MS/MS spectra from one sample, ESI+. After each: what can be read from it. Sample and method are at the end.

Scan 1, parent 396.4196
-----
57.0705, 50 (C4H9+)
71.0861, 21 (C5H11+)
86.0971, 15 (C5H12N+)
88.0762, 21 (C4H10NO+)
136.0602, 12
144.1384, 161 (C8H18NO+)
184.0757, 69
262.2550, 17
264.2700, 14
284.2976, 15
354.3735, 15 (C23H48NO+ (loss of C3H6))
379.3189, 20
396.4194, 999 (C26H54NO+ (precursor))
-----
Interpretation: Best formula C26H53NO as [M+H]+; not identified further. RT 393 s.

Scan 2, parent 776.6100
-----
57.0705, 32
81.0704, 37
86.0963, 347 (C5H12N+)
93.0700, 32
125.0010, 34
146.9818, 388
184.0733, 999 (C5H15NO4P+)
185.0795, 136
186.0789, 33
593.4636, 34
595.4708, 36
776.5988, 205
-----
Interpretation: [M+H]+ of PC 35:0, C43H86NO8P. Estimated probability 0.91. RT 409 s.

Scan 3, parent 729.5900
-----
86.0964, 122 (C5H12N+)
125.0013, 34
146.9837, 33
184.0503, 33
184.0733, 999 (C5H15NO4P+)
185.0768, 57
236.2369, 51 (C16H30N+)
264.2679, 125 (C18H34N+)
265.2729, 44
-----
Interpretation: [M+H]+ of SM 36:2;O2, C41H81N2O6P. Estimated probability 0.97. RT 405 s.

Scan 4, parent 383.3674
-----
57.0706, 203 (C4H9+)
69.0700, 229 (C5H9+)
71.0863, 186 (C5H11+)
81.0700, 372 (C6H9+)
83.0863, 198 (C6H11+)
95.0854, 519 (C7H11+)
97.1012, 240 (C7H13+)
107.0864, 158 (C8H11+)
109.1010, 486 (C8H13+)
119.0865, 185
121.1025, 192
123.1170, 230 (C9H15+)
133.1028, 200
135.1168, 515 (C10H15+)
147.1166, 672 (C11H15+)
149.1324, 271 (C11H17+)
161.1324, 572 (C12H17+)
175.1503, 226
189.1662, 219
215.1822, 206
243.2140, 170
383.3673, 999 (C28H47+ (precursor))
-----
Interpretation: The ion is C28H47+. Class: Steroids and steroid derivatives. Estimated probability 1.00. RT 421 s.
Ranked candidates: Campesterol, CC(C)C(C)CCC(C)C1CCC2C3CC=C4CC(O)CCC4(C)C3CCC12C as [M+H-H2O]+ (0.26); 6alpha-hydroxycampestanol, CC(C)C(C)CCC(C)C1CCC2C3CC(O)C4CC(O)CCC4(C)C3CCC12C as [M+H-2H2O]+ (0.04); other (0.70)

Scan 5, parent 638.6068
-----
57.0707, 49 (C4H9+)
71.0861, 37
95.0860, 32
283.2339, 44
283.2621, 999 (C18H35O2+)
284.2654, 211
311.2931, 938 (C20H39O2+)
312.2962, 234
638.6075, 256 (C40H80NO4+ (precursor))
-----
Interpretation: The ion is C40H80NO4+. Estimated probability 0.95. RT 398 s.

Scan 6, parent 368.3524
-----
57.0706, 70 (C4H9+)
60.0448, 32
60.0813, 39
70.0653, 288 (C4H8N+)
71.0861, 64 (C5H11+)
101.0604, 73 (C5H9O2+)
147.1182, 40
161.1333, 42 (C12H17+)
253.9620, 42
254.0819, 35
282.3146, 999 (C19H40N+ (loss of C4H6O2))
283.3185, 279
295.9636, 35
308.3326, 47 (C21H42N+ (loss of C2H4O2))
326.3406, 411 (C21H44NO+ (loss of C2H2O))
327.3498, 78
368.3530, 340 (C23H46NO2+ (precursor))
-----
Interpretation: The ion is C23H46NO2+. Estimated probability 0.98. RT 380 s.

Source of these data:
Species: Homo sapiens
Acquired on: Q Exactive
Preparation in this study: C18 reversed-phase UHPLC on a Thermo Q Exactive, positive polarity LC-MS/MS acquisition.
Material: blood plasma
Method: C18 RP-UHPLC, positive mode, Q Exactive
Dataset: ONR HumanStudy
Accession: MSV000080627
